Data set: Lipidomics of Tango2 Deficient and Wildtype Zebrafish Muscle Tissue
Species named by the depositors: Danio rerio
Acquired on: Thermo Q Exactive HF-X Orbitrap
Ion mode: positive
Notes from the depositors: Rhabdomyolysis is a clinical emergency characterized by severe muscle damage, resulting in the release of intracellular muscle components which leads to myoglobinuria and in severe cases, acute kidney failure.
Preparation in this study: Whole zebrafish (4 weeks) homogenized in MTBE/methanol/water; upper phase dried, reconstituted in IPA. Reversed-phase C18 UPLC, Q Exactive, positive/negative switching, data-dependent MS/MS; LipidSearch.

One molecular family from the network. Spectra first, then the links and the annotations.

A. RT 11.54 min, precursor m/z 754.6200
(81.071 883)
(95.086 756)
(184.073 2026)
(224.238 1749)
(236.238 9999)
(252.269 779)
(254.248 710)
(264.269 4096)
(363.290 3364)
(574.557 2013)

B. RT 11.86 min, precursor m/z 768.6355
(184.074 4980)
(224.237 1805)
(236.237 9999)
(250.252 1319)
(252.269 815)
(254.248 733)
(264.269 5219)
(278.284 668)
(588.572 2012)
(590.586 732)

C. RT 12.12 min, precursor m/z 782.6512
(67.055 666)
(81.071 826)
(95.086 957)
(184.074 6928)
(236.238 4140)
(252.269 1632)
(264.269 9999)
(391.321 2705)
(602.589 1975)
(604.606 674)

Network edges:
A to B: +14.016, +CH2
B to C: +14.016, +CH2

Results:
A: Level 3: HexCer 38:2;O2 | C44H83NO8 | [M+H]+.
B: hexosylceramide; HexCer 39:2;O2; C45H85NO8; [M+H]+.
C: HexCer 40:2;O2, C46H87NO8, [M+H]+; hexosylceramide by its class-specific fragments. Sum composition; the individual chains are not resolved.
